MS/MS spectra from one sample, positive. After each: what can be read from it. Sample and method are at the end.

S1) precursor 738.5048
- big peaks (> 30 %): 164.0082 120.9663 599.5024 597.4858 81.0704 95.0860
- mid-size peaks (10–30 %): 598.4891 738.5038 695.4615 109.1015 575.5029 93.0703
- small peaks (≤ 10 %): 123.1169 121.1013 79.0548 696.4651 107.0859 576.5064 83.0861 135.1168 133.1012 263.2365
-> Ion C39H74NNaO8P+, likely [M+Na]+ of C39H74NO8P; structure open. Likely class: Glycerophospholipids. Eluted at 465 s.
Peak assignments: 738.5038 = C39H74NNaO8P+ (precursor) | 695.4615 = C37H69NaO8P+ (loss of C2H5N) | 599.5024 = C37H68NaO4+ (loss of C2H6NO4P) | 597.4858 = C37H66NaO4+ (loss of C2H8NO4P) | 263.2365 = C18H31O+ | 164.0082 = C2H8NNaO4P+ | 135.1168 = C10H15+ | 133.1012 = C10H13+ | 123.1169 = C9H15+ | 121.1013 = C9H13+ | 109.1015 = C8H13+ | 107.0859 = C8H11+ | 95.0860 = C7H11+ | 93.0703 = C7H9+ | 83.0861 = C6H11+ | 81.0704 = C6H9+ | 79.0548 = C6H7+

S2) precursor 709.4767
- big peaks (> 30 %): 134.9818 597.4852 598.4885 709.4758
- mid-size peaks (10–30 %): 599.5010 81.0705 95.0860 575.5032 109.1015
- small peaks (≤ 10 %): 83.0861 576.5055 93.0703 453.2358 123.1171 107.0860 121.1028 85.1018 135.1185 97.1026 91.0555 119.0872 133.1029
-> Ion C38H71NaO8P+, likely [M+Na]+ of C38H71O8P; structure open. Likely class: Glycerophospholipids. Eluted at 431 s.
Peak assignments: 709.4758 = C38H71NaO8P+ (precursor) | 599.5010 = C37H68NaO4+ (loss of CH3O4P) | 134.9818 = CH5NaO4P+ | 123.1171 = C9H15+ | 109.1015 = C8H13+ | 107.0860 = C8H11+ | 95.0860 = C7H11+ | 93.0703 = C7H9+ | 85.1018 = C6H13+ | 83.0861 = C6H11+ | 81.0705 = C6H9+
Ranked candidates for C38H71O8P [M+Na]+: CCCCCC=CCC=CCCCCCCCC(=O)OC(COC(=O)CCCCCCCCCCCCCCC)COP(=O)(O)OC, p=30% | CCCCCC=CCC=CCCCCCCCC(=O)OCC(COP(=O)(O)OC)OC(=O)CCCCCCCCCCCCCCC (in silico), p=5% | CCCCCCC=CCC=CCCCCCCCC(=O)OC(COC(=O)CCCCCCCCCCCCCC)COP(=O)(O)OC, p=4% | CCCCCC=CCC=CCCCCCCCCCC(=O)OC(COC(=O)CCCCCCCCCCCCC)COP(=O)(O)OC, p=3% | none of these, p=58%

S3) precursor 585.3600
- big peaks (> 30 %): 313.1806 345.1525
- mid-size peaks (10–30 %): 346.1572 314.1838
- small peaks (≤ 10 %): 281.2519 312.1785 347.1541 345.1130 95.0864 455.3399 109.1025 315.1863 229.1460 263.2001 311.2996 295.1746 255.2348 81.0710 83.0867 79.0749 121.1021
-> No confident match or formula. Eluted at 422 s.

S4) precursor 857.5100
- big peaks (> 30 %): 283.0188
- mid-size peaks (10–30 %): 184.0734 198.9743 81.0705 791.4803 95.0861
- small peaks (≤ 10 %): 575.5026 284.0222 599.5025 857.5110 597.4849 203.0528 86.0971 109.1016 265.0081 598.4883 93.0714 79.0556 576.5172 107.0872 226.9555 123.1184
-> Ion C43H79NaO13P+, likely [M+Na]+ of C43H79O13P; structure open. Likely class: Glycerophospholipids. Eluted at 466 s.
Peak assignments: 857.5110 = C43H79NaO13P+ (precursor) | 283.0188 = C6H13NaO9P+ | 265.0081 = C6H11NaO8P+ | 203.0528 = C6H12NaO6+ | 184.0734 = C9H12O4+• | 109.1016 = C8H13+ | 95.0861 = C7H11+ | 81.0705 = C6H9+

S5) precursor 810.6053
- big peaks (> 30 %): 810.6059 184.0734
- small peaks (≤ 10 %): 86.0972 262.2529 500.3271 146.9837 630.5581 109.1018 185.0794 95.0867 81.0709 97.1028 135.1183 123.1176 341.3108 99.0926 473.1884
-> [M+H]+ of PC 38:4, C46H84NO8P. Eluted at 430 s.
Peak assignments: 810.6059 = C46H85NO8P+ (precursor) | 630.5581 = C37H77NO4P+ (loss of C9H8O4) | 262.2529 = C18H32N+ | 184.0734 = C5H15NO4P+ | 146.9837 = C4H4O4P+ | 86.0972 = C5H12N+

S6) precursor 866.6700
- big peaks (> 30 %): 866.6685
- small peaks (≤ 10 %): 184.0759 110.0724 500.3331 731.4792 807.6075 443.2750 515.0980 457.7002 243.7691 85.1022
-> No confident match or formula. Eluted at 456 s.

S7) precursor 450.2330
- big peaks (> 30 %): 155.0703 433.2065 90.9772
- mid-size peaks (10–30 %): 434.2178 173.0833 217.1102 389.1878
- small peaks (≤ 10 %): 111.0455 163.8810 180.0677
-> The ion is C20H36NO10+. Likely class: Carboxylic acids and derivatives. Eluted at 477 s.
Peak assignments: 433.2065 = C20H33O10+ (loss of NH3) | 217.1102 = C13H15NO2+• | 173.0833 = C11H11NO+• | 155.0703 = C8H11O3+

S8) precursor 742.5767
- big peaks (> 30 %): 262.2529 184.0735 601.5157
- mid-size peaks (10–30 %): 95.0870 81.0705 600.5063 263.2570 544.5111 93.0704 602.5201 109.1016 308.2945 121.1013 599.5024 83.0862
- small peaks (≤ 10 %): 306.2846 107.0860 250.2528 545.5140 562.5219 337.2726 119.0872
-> Level 3: PC O-34:3 | C42H80NO7P | [M+H]+. Sum composition; the individual chains are not resolved. Eluted at 420 s.
Peak assignments: 599.5024 = C39H67O4+ (loss of C3H14NO3P) | 562.5219 = C36H68NO3+ (loss of C6H13O4P) | 544.5111 = C36H66NO2+ (loss of C6H15O5P) | 308.2945 = C20H38NO+ | 262.2529 = C18H32N+ | 250.2528 = C17H32N+ | 184.0735 = C5H15NO4P+ | 121.1013 = C9H13+ | 109.1016 = C8H13+ | 107.0860 = C8H11+ | 93.0704 = C7H9+ | 83.0862 = C6H11+ | 81.0705 = C6H9+

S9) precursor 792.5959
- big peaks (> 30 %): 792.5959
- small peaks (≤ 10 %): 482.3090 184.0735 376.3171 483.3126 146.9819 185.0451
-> No confident match or formula. Eluted at 445 s.

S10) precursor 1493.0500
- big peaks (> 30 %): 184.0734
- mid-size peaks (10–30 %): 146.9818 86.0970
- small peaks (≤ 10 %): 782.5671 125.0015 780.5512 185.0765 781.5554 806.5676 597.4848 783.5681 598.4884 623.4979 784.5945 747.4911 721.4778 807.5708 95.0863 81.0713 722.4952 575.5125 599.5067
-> Not annotated. Eluted at 463 s.

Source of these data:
Organism: Zea mays
Instrument: Q-Exactive
Health: infected
Method: Q-Exactive LC-MS/MS
Project: 3D-Maize I
Tags: Maize, Metabolomics, LC-MS/MS
MassIVE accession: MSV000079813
